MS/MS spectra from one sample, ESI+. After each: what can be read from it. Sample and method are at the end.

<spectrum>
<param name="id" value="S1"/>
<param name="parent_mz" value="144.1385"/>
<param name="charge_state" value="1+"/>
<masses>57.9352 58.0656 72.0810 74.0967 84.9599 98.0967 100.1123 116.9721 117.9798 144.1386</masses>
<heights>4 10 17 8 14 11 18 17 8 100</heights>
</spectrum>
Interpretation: The ion is C8H18NO+. It comes off at 19 s.
Peak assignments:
58.0656: C3H8N+ loss of C5H10O
72.0810: C4H10N+ loss of C4H8O
74.0967: C4H12N+ loss of C4H6O
98.0967: C6H12N+ loss of C2H6O
100.1123: C6H14N+ loss of C2H4O
144.1386: precursor

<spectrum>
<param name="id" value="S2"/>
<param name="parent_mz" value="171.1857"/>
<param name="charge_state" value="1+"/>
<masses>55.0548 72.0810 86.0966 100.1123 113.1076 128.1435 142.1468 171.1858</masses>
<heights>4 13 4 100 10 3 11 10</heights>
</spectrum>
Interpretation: The ion is C10H23N2+. It comes off at 32 s.
Peak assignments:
72.0810: C4H10N+ loss of C6H13N
86.0966: C5H12N+ loss of C5H11N
100.1123: C6H14N+ loss of C4H9N
113.1076: C6H13N2+ loss of C4H10
171.1858: precursor

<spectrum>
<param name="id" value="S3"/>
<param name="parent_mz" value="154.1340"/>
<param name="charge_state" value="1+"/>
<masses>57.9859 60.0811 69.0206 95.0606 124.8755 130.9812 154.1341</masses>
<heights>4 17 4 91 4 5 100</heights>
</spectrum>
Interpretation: The ion is C8H16N3+. May be an in-source fragment. It comes off at 73 s.
Peak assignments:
60.0811: C3H10N+ loss of C5H6N2
95.0606: C5H7N2+ loss of C3H9N
154.1341: precursor

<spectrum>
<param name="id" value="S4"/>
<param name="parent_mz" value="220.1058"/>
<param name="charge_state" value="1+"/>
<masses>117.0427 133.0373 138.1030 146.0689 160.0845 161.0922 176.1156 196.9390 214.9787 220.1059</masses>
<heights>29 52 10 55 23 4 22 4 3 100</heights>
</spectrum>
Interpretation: Likely formula C9H15N3O2 ([M+Na]+, ion C9H15N3NaO2+). It comes off at 74 s.
Possible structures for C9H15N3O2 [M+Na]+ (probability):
Hercynine, C[N+](C)(C)C(Cc1cnc[nH]1)C(=O)[O-]: 35%
2-[ethyl(methyl)amino]-3-(1H-imidazol-5-yl)propanoic acid, CCN(C)C(Cc1cnc[nH]1)C(=O)O: 10%
other: 55%
Peak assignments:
117.0427: C5H6N2Na+ loss of C4H9NO2
133.0373: C5H6N2NaO+ loss of C4H9NO
138.1030: C7H12N3+ loss of C2H3NaO2
146.0689: C6H9N3Na+ loss of C3H6O2
160.0845: C7H11N3Na+ loss of C2H4O2
176.1156: C8H15N3Na+ loss of CO2
220.1059: precursor

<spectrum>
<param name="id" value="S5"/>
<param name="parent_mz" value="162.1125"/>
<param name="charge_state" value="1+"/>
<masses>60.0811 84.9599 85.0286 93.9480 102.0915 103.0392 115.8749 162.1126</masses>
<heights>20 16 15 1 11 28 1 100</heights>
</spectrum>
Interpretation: The ion is C7H16NO3+. It comes off at 78 s.
Peak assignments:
60.0811: C3H10N+ loss of C4H6O3
85.0286: C4H5O2+ loss of C3H11NO
102.0915: C5H12NO+ loss of C2H4O2
103.0392: C4H7O3+ loss of C3H9N
162.1126: precursor

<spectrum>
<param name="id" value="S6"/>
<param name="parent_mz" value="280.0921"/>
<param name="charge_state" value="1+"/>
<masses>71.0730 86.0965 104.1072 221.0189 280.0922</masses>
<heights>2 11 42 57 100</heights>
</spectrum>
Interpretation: Glycero-3-phosphocholine, C8H20NO6P, [M+Na]+, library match (level 2). SMILES C[N+](C)(C)CCOP(=O)([O-])OCC(O)CO. It comes off at 79 s.
Peak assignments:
86.0965: C5H12N+ loss of C3H8NaO6P
104.1072: C5H14NO+ choline
221.0189: C5H11NaO6P+ loss of C3H9N
280.0922: precursor

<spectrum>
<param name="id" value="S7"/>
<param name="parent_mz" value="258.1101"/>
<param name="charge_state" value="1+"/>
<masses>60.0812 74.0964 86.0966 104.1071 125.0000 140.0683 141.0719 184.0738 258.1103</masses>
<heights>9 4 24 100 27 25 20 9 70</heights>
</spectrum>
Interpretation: Glycero-3-phosphocholine, C8H20NO6P, [M+H]+, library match (level 2). SMILES C[N+](C)(C)CCOP(=O)([O-])OCC(O)CO. It comes off at 81 s.
Peak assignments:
60.0812: C3H10N+ loss of C5H11O6P
86.0966: C5H12N+ loss of C3H9O6P
104.1071: C5H14NO+ loss of C3H7O5P
125.0000: C2H6O4P+ loss of C6H15NO2
184.0738: C5H15NO4P+ loss of C3H6O2
258.1103: precursor

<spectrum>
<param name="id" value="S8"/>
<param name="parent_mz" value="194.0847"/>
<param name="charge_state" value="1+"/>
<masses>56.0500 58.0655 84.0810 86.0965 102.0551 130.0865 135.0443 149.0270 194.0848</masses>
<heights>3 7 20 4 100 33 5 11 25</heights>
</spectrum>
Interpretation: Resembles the [M+H]+ spectrum of Methionine sulfoxide (C[S+]([O-])CCC(N)C(=O)O, m/z 166.0532); the precursor differs by +C2H4. Formula C7H15NO3S, [M+H]+. The scaffold is a hypothesis. It comes off at 87 s.
Peak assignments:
56.0500: C3H6N+ loss of C4H10O3S
58.0655: C3H8N+ loss of C4H8O3S
84.0810: C5H10N+ loss of C2H6O3S
86.0965: C5H12N+ loss of C2H4O3S
102.0551: C4H8NO2+ loss of C3H8OS
130.0865: C6H12NO2+ loss of CH4OS
149.0270: C5H9O3S+ loss of C2H7N
194.0848: precursor

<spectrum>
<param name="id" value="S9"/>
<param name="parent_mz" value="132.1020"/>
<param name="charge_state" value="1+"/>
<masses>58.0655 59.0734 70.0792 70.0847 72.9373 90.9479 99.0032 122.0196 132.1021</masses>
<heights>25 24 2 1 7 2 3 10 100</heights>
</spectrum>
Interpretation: The ion is C6H14NO2+. It comes off at 87 s.
Possible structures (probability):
Alanine betaine, CC(C(=O)[O-])[N+](C)(C)C as [M+H]+: 38%
Beta-alanine betaine, C[N+](C)(C)CCC(=O)[O-] as [M+H]+: 5%
(3-hydroxy-2-oxopropyl)-trimethylazanium, C[N+](C)(C)CC(=O)CO as [M]+: 5%
(1-hydroxy-2-oxopropyl)-trimethylazanium, CC(=O)C(O)[N+](C)(C)C as [M]+: 4%
other: 48%
Peak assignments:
58.0655: C3H8N+ loss of C3H6O2
132.1021: precursor

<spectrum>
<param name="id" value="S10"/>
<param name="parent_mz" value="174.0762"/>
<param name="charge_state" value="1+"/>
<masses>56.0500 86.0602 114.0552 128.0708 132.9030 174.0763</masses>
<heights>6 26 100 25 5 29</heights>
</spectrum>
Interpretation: Likely formula C7H11NO4 ([M+H]+, ion C7H12NO4+). It comes off at 87 s.
Possible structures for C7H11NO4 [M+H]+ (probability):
O=C(O)CCN1CCC1C(=O)O (in silico): 17%
5-carboxymethylproline, O=C(O)CC1CCC(C(=O)O)N1: 4%
other: 79%
Peak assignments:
56.0500: C3H6N+ loss of C4H6O4
86.0602: C4H8NO+ loss of C3H4O3
114.0552: C5H8NO2+ loss of C2H4O2
128.0708: C6H10NO2+ loss of CH2O2
174.0763: precursor

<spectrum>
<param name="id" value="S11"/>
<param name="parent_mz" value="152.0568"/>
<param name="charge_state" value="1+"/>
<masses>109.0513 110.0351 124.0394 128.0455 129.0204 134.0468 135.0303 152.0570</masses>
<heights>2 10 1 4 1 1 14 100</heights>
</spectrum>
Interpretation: C5H5N5O, seen as [M+H]+. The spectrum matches guanine, Nc1nc(=O)c2[nH]cnc2[nH]1 (MSI level 2). It comes off at 91 s.
Peak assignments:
109.0513: C4H5N4+ loss of HNCO
110.0351: C4H4N3O+ loss of CH2N2
134.0468: C5H4N5+ loss of H2O
135.0303: C5H3N4O+ loss of NH3
152.0570: precursor

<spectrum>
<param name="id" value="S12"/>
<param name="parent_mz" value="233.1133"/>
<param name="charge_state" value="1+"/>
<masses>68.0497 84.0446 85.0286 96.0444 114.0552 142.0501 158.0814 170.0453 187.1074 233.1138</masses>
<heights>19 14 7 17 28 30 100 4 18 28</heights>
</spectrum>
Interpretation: Likely formula C9H16N2O5 ([M+H]+, ion C9H17N2O5+). It comes off at 95 s.
Peak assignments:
68.0497: C4H6N+ loss of C5H11NO5
84.0446: C4H6NO+ loss of C5H11NO4
85.0286: C4H5O2+ loss of C5H12N2O3
96.0444: C5H6NO+ loss of C4H11NO4
114.0552: C5H8NO2+ loss of C4H9NO3
142.0501: C6H8NO3+ loss of C3H9NO2
158.0814: C7H12NO3+ loss of C2H5NO2
170.0453: C7H8NO4+ loss of C2H9NO
187.1074: C8H15N2O3+ loss of CH2O2
233.1138: precursor

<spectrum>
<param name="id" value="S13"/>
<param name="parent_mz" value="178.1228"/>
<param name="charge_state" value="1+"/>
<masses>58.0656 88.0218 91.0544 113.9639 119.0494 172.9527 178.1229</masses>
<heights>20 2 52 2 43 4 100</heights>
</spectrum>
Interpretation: The ion is C11H16NO+. It comes off at 102 s.
Possible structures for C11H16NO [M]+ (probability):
(3-formylphenyl)methyl-trimethylazanium, C[N+](C)(C)Cc1cccc(C=O)c1: 34%
(2-formylphenyl)methyl-trimethylazanium, C[N+](C)(C)Cc1ccccc1C=O: 27%
trimethyl(phenacyl)azanium, C[N+](C)(C)CC(=O)c1ccccc1: 16%
(4-formylphenyl)methyl-trimethylazanium, C[N+](C)(C)Cc1ccc(C=O)cc1: 4%
other: 19%
Peak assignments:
58.0656: C3H8N+ loss of C8H8O
91.0544: C7H7+ loss of C4H9NO
119.0494: C8H7O+ loss of C3H9N
178.1229: precursor

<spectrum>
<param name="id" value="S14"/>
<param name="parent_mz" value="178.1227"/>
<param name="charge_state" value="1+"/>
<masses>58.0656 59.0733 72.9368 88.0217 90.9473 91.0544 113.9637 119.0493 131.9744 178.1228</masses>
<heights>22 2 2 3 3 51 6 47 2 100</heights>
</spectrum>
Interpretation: The ion is C11H16NO+. It comes off at 127 s.
Possible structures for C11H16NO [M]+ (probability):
(3-formylphenyl)methyl-trimethylazanium, C[N+](C)(C)Cc1cccc(C=O)c1: 34%
(2-formylphenyl)methyl-trimethylazanium, C[N+](C)(C)Cc1ccccc1C=O: 27%
trimethyl(phenacyl)azanium, C[N+](C)(C)CC(=O)c1ccccc1: 16%
(4-formylphenyl)methyl-trimethylazanium, C[N+](C)(C)Cc1ccc(C=O)cc1: 4%
other: 19%
Peak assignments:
58.0656: C3H8N+ loss of C8H8O
91.0544: C7H7+ loss of C4H9NO
119.0493: C8H7O+ loss of C3H9N
178.1228: precursor

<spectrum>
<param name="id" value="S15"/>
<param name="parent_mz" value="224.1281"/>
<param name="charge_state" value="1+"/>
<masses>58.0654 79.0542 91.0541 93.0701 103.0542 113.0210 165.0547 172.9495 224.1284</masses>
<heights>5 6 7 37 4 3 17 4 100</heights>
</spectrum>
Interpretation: The ion is C12H18NO3+. It comes off at 131 s.
Possible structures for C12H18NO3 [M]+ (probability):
tyrosine betaine, C[N+](C)(C)C(Cc1ccc(O)cc1)C(=O)O: 10%
C[N+](C)(C)CC(OC(=O)O)c1ccccc1 (in silico): 5%
other: 85%
Peak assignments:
58.0654: C3H8N+ loss of C9H10O3
79.0542: C6H7+ loss of C6H11NO3
91.0541: C7H7+ loss of C5H11NO3
93.0701: C7H9+ loss of C5H9NO3
103.0542: C8H7+ loss of C4H11NO3
165.0547: C9H9O3+ loss of C3H9N
224.1284: precursor

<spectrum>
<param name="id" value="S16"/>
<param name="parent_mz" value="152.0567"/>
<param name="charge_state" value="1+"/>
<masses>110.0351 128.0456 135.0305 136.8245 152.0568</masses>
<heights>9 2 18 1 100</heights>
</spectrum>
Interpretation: The ion is C5H6N5O+. It comes off at 132 s.
Peak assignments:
110.0351: C4H4N3O+ loss of CH2N2
135.0305: C5H3N4O+ loss of NH3
152.0568: precursor

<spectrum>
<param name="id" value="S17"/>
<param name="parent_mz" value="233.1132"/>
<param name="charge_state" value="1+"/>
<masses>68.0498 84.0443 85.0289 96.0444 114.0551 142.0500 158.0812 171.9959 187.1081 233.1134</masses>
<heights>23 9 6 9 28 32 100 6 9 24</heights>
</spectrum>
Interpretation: Likely formula C9H16N2O5 ([M+H]+, ion C9H17N2O5+). Likely class: Carboxylic acids and derivatives. It comes off at 132 s.
Peak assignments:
68.0498: C4H6N+ loss of C5H11NO5
84.0443: C4H6NO+ loss of C5H11NO4
85.0289: C4H5O2+ loss of C5H12N2O3
96.0444: C5H6NO+ loss of C4H11NO4
114.0551: C5H8NO2+ loss of C4H9NO3
142.0500: C6H8NO3+ loss of C3H9NO2
158.0812: C7H12NO3+ loss of C2H5NO2
187.1081: C8H15N2O3+ loss of CH2O2
233.1134: precursor

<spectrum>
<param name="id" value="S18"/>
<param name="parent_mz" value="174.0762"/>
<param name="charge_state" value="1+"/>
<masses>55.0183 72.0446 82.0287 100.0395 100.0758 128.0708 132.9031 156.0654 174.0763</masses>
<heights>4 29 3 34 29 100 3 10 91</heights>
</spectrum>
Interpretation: The ion is C7H12NO4+. It comes off at 159 s.
Peak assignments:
72.0446: C3H6NO+ loss of C4H6O3
100.0395: C4H6NO2+ loss of C3H6O2
100.0758: C5H10NO+ loss of C2H2O3
128.0708: C6H10NO2+ loss of CH2O2
156.0654: C7H10NO3+ loss of H2O
174.0763: precursor

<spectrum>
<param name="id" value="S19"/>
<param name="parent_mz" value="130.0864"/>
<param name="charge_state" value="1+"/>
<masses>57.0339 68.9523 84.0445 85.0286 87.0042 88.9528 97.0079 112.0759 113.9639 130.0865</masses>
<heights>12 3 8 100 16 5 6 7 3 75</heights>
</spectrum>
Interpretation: The ion is C6H12NO2+. It comes off at 273 s.
Peak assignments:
57.0339: C3H5O+ loss of C3H7NO
84.0445: C4H6NO+ loss of C2H6O
85.0286: C4H5O2+ loss of C2H7N
112.0759: C6H10NO+ loss of H2O
130.0865: precursor

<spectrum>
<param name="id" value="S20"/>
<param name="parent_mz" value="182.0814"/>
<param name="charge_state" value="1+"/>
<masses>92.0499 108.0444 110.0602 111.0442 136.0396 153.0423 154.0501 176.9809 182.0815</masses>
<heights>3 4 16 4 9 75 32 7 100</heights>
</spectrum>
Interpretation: Likely formula C9H11NO3 ([M+H]+, ion C9H12NO3+). Likely class: Benzene and substituted derivatives. It comes off at 298 s.
Peak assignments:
92.0499: C6H6N+ loss of C3H6O3
108.0444: C6H6NO+ loss of C3H6O2
110.0602: C6H8NO+ loss of C3H4O2
111.0442: C6H7O2+ loss of C3H5NO
136.0396: C7H6NO2+ loss of C2H6O
153.0423: C7H7NO3+•
154.0501: C7H8NO3+ loss of C2H4
182.0815: precursor

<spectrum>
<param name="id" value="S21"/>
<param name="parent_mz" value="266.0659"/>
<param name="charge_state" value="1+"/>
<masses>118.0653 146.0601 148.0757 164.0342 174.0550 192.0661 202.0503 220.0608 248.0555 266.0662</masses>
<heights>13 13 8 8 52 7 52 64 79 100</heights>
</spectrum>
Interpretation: Likely formula C12H11NO6 ([M+H]+, ion C12H12NO6+). It comes off at 310 s.
Peak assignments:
118.0653: C8H8N+ loss of C4H4O6
146.0601: C9H8NO+ loss of C3H4O5
148.0757: C9H10NO+ loss of C3H2O5
164.0342: C8H6NO3+ loss of C4H6O3
174.0550: C10H8NO2+ loss of C2H4O4
192.0661: C10H10NO3+ loss of C2H2O3
202.0503: C11H8NO3+ loss of CH2O2 + H2O
220.0608: C11H10NO4+ loss of CH2O2
248.0555: C12H10NO5+ loss of H2O
266.0662: precursor

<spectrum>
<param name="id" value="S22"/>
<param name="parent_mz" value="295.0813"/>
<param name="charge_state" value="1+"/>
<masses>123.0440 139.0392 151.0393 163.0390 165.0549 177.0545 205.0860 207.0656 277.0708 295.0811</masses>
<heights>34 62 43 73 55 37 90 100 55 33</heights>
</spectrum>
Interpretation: The ion is C14H15O7+. It comes off at 331 s.
Peak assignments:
123.0440: C7H7O2+ loss of C7H8O5
139.0392: C7H7O3+ loss of C7H8O4
151.0393: C8H7O3+ loss of C6H8O4
163.0390: C9H7O3+ loss of C5H8O4
165.0549: C9H9O3+ loss of C5H6O4
177.0545: C10H9O3+ loss of C4H6O4
205.0860: C12H13O3+ loss of C2H2O4
207.0656: C11H11O4+ loss of C3H4O3
277.0708: C14H13O6+ loss of H2O
295.0811: precursor

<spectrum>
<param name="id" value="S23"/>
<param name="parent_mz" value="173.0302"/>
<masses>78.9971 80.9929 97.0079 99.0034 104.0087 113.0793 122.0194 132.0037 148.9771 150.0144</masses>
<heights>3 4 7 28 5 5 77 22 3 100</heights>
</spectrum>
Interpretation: Unknown. It comes off at 339 s.

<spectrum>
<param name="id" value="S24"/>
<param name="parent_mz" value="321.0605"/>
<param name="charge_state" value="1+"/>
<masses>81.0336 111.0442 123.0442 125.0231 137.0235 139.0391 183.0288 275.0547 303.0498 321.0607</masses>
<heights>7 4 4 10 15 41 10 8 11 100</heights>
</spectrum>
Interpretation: The ion is C15H13O8+. It comes off at 341 s.
Peak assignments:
81.0336: C5H5O+
111.0442: C6H7O2+
123.0442: C7H7O2+ loss of C8H6O6
125.0231: C6H5O3+ loss of C9H8O5
137.0235: C7H5O3+ loss of C8H8O5
139.0391: C7H7O3+ loss of C8H6O5
183.0288: C8H7O5+ loss of C7H6O3
275.0547: C14H11O6+ loss of CH2O2
303.0498: C15H11O7+ loss of H2O
321.0607: precursor

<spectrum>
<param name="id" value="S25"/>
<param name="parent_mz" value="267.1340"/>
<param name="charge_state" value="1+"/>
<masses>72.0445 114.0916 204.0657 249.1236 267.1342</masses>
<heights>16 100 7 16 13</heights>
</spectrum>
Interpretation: Likely formula C13H18N2O4 ([M+H]+, ion C13H19N2O4+). It comes off at 346 s.
Peak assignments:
72.0445: C3H6NO+ loss of C10H13NO3
114.0916: C6H12NO+ loss of C7H7NO3
204.0657: C11H10NO3+ loss of C2H9NO
249.1236: C13H17N2O3+ loss of H2O
267.1342: precursor

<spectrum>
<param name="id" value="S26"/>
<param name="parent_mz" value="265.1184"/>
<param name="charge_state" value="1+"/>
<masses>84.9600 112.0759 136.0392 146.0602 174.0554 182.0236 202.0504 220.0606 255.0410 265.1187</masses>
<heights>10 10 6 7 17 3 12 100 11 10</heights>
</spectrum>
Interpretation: Likely formula C13H16N2O4 ([M+H]+, ion C13H17N2O4+). It comes off at 346 s.
Peak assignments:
112.0759: C6H10NO+ loss of C7H7NO3
136.0392: C7H6NO2+ loss of C6H11NO2
146.0602: C9H8NO+ loss of C4H9NO3
174.0554: C10H8NO2+ loss of C3H9NO2
202.0504: C11H8NO3+ loss of C2H9NO
220.0606: C11H10NO4+ loss of C2H7N
265.1187: precursor

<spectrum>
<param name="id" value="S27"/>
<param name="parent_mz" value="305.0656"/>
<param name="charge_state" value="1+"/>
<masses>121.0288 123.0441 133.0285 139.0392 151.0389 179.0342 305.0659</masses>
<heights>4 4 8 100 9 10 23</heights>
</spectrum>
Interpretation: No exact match. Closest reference: teadenol A, C=C1C=C(C(=O)O)OC2Cc3c(O)cc(O)cc3OC12 ([M+H]+ 277.0707), shifted by +27.9949 (+CO). Likely C15H12O7, observed as [M+H]+. Treat the relationship as a lead only. It comes off at 363 s.
Peak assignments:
121.0288: C7H5O2+ loss of C8H8O5
123.0441: C7H7O2+ loss of C8H6O5
133.0285: C8H5O2+ loss of C7H8O5
139.0392: C7H7O3+ loss of C8H6O4
151.0389: C8H7O3+ loss of C7H6O4
179.0342: C9H7O4+ loss of C6H6O3
305.0659: precursor

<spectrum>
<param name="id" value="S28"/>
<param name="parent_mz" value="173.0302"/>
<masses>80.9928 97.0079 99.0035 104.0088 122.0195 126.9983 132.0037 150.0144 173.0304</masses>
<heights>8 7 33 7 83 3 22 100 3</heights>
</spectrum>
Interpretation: Not annotated. It comes off at 372 s.

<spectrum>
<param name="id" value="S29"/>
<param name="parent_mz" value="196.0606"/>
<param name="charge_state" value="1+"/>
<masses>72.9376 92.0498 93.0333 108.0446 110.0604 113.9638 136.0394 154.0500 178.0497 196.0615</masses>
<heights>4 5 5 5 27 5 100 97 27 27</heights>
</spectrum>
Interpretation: Likely formula C9H9NO4 ([M+H]+, ion C9H10NO4+). It comes off at 386 s.
Possible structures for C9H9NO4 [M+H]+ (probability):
3-Acetamido-4-hydroxybenzoic acid, CC(=O)Nc1cc(C(=O)O)ccc1O: 33%
4-acetamido-3-hydroxybenzoic acid, CC(=O)Nc1ccc(C(=O)O)cc1O: 4%
other: 63%
Peak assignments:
92.0498: C6H6N+ loss of C3H4O4
93.0333: C6H5O+ loss of C3H5NO3
108.0446: C6H6NO+ loss of C3H4O3
110.0604: C6H8NO+ loss of C3H2O3
136.0394: C7H6NO2+ loss of C2H4O2
154.0500: C7H8NO3+ loss of C2H2O
178.0497: C9H8NO3+ loss of H2O
196.0615: precursor

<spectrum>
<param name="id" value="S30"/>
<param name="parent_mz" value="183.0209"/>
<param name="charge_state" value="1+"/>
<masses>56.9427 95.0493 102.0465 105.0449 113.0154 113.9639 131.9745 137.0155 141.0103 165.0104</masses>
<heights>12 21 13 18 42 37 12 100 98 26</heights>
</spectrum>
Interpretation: Likely formula C9H7ClO2 ([M+H]+, ion C9H8ClO2+). It comes off at 403 s.
Possible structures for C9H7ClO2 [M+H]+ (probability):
4-(2-chlorophenyl)oxetan-2-one, O=C1CC(c2ccccc2Cl)O1: 7%
O=C1CC(c2ccc(Cl)cc2)O1 (in silico): 6%
other: 87%
Peak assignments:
95.0493: C6H7O+ loss of C3HClO
102.0465: C8H6+•
113.0154: C6H6Cl+ loss of C3H2O2
137.0155: C8H6Cl+ loss of CH2O2
141.0103: C7H6ClO+ loss of C2H2O
165.0104: C9H6ClO+ loss of H2O

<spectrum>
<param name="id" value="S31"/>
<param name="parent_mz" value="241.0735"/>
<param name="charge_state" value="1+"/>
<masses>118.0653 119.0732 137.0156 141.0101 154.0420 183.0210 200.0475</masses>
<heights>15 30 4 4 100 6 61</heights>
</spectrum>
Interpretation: The ion is C11H14ClN2O2+. It comes off at 404 s.
Peak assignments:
118.0653: C8H8N+ loss of C3H6ClNO2
119.0732: C8H9N+•
141.0101: C7H6ClO+ loss of C4H8N2O
154.0420: C8H9ClN+ loss of C3H5NO2
183.0210: C9H8ClO2+ loss of C2H6N2
200.0475: C9H11ClNO2+ loss of C2H3N

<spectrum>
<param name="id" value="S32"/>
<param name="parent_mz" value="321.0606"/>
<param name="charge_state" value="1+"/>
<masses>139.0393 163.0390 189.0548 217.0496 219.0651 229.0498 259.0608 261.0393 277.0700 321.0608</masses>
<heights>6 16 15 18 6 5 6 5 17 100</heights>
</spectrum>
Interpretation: The ion is C15H13O8+. It comes off at 411 s.
Possible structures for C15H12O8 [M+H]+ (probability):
O=C(O)CC1OC(=O)C=C1C1COc2cc(O)cc(O)c2C1=O: 18%
O=C(O)CC12OC(=O)CC1OC1C(=O)c3c(O)cccc3OC12 (in silico): 7%
other: 75%
Peak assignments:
139.0393: C7H7O3+ loss of C8H6O5
163.0390: C9H7O3+ loss of C6H6O5
189.0548: C11H9O3+ loss of C4H4O5
217.0496: C12H9O4+ loss of C3H4O4
219.0651: C12H11O4+ loss of C3H2O4
229.0498: C13H9O4+ loss of C2H4O4
259.0608: C14H11O5+ loss of CH2O3
261.0393: C13H9O6+ loss of C2H4O2
321.0608: precursor

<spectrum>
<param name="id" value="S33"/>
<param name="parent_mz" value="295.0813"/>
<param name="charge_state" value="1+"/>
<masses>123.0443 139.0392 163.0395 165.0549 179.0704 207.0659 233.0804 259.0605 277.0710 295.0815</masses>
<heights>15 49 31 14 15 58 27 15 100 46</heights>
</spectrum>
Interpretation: Likely formula C14H14O7 ([M+H]+, ion C14H15O7+). It comes off at 421 s.
Peak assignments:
123.0443: C7H7O2+ loss of C7H8O5
139.0392: C7H7O3+ loss of C7H8O4
163.0395: C9H7O3+ loss of C5H8O4
165.0549: C9H9O3+ loss of C5H6O4
179.0704: C10H11O3+ loss of C4H4O4
207.0659: C11H11O4+ loss of C3H4O3
233.0804: C13H13O4+ loss of CH2O3
259.0605: C14H11O5+ loss of 2 H2O
277.0710: C14H13O6+ loss of H2O
295.0815: precursor

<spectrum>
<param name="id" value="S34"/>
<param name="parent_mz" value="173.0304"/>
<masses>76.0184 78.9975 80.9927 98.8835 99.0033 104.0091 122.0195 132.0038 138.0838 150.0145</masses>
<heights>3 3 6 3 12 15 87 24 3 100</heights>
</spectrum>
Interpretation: Unassigned. It comes off at 422 s.

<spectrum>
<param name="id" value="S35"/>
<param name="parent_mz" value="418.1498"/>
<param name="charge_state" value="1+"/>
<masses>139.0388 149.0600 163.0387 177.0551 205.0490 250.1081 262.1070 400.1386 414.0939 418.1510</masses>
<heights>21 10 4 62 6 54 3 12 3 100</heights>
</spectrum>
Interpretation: CCN1C(=O)CCC1c1c(O)cc(O)c2c1OC(c1cc(O)c(O)c(O)c1)C(O)C2 or a close isomer (C21H23NO8, [M+H]+). Likely class: Flavonoids. It comes off at 466 s.
Possible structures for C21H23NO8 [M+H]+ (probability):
CCN1C(=O)CCC1c1c(O)cc(O)c2c1OC(c1cc(O)c(O)c(O)c1)C(O)C2: 23%
other: 77%
Peak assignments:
139.0388: C7H7O3+
149.0600: C9H9O2+
163.0387: C9H7O3+
177.0551: C10H9O3+
205.0490: C11H9O4+
250.1081: C13H16NO4+ loss of C8H8O4
262.1070: C14H16NO4+ loss of C7H8O4
400.1386: C21H22NO7+ loss of H2O
418.1510: precursor

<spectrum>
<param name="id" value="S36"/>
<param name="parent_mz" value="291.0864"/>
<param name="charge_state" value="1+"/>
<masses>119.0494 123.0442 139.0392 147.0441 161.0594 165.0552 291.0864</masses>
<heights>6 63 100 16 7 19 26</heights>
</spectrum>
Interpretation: [M+H]+ of epicatechin (C15H14O6); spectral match. Oc1cc(O)c2c(c1)OC(c1ccc(O)c(O)c1)C(O)C2 Could also be 3`,4,4`,5,7-Pentahydroxyflavan (Oc1cc(O)c2c(c1)OC(c1ccc(O)c(O)c1)CC2O). It comes off at 475 s.
Peak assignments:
119.0494: C8H7O+ loss of C7H8O5
123.0442: C7H7O2+ loss of C8H8O4
139.0392: C7H7O3+ loss of C8H8O3
147.0441: C9H7O2+ loss of C6H8O4
161.0594: C10H9O2+ loss of C5H6O4
165.0552: C9H9O3+ loss of C6H6O3
291.0864: precursor

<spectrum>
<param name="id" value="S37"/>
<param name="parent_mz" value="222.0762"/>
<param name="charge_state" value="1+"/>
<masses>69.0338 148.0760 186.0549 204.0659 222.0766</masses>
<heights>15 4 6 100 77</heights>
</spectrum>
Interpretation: Likely formula C11H11NO4 ([M+H]+, ion C11H12NO4+). It comes off at 490 s.
Possible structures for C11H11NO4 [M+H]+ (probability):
2-hydroxy-5-(2-methylprop-2-enoylamino)benzoic acid, C=C(C)C(=O)Nc1ccc(O)c(C(=O)O)c1: 16%
O=C1CCCNc2cc(C(=O)O)ccc2O1: 5%
5-[[(E)-but-2-enoyl]amino]-2-hydroxybenzoic acid, CC=CC(=O)Nc1ccc(O)c(C(=O)O)c1: 4%
other: 75%
Peak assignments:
69.0338: C4H5O+ loss of C7H7NO3
148.0760: C9H10NO+ loss of C2H2O3
186.0549: C11H8NO2+ loss of 2 H2O
204.0659: C11H10NO3+ loss of H2O
222.0766: precursor

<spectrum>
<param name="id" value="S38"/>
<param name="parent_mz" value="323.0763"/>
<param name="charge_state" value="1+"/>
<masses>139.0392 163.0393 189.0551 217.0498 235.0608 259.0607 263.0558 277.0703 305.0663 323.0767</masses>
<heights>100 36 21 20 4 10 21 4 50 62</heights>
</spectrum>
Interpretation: Likely formula C15H14O8 ([M+H]+, ion C15H15O8+). It comes off at 517 s.
Possible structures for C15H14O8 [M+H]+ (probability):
O=C(O)CC1OC(=O)C=C1C1Oc2cc(O)cc(O)c2CC1O: 9%
O=C1C=C(C2Oc3cc(O)cc(O)c3CC2O)CC(C(=O)O)O1: 9%
O=C(O)CC12OC(=O)CC1OC1Cc3c(O)cc(O)cc3OC12: 9%
2-(3,4-dihydroxyphenyl)-4H-chromene-2,3,3,5,7-pentol, Oc1cc(O)c2c(c1)OC(O)(c1ccc(O)c(O)c1)C(O)(O)C2: 4%
Leucodelphinidin, Oc1cc(O)c2c(c1)OC(c1cc(O)c(O)c(O)c1)C(O)C2O: 3%
other: 66%
Peak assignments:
139.0392: C7H7O3+ loss of C8H8O5
163.0393: C9H7O3+ loss of C6H8O5
189.0551: C11H9O3+ loss of C4H6O5
217.0498: C12H9O4+ loss of C3H6O4
235.0608: C12H11O5+ loss of C3H4O3
259.0607: C14H11O5+ loss of CH2O2 + H2O
263.0558: C13H11O6+ loss of C2H4O2
305.0663: C15H13O7+ loss of H2O
323.0767: precursor

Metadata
Organism or sample type: Camellia sinensis
MS platform: Thermo Q-Exactive Focus
Preparation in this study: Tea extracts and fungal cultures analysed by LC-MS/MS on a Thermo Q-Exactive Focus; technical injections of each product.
Sample metadata: treatment: Liubao tea; material: dark tea leaves; factory: Guangxi Zhuang Autonomous Region Wu Zhou Tea Factory; time: 4 years storage
Title: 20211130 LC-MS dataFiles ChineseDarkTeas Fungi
Keywords: Chinese dark teas, fungi
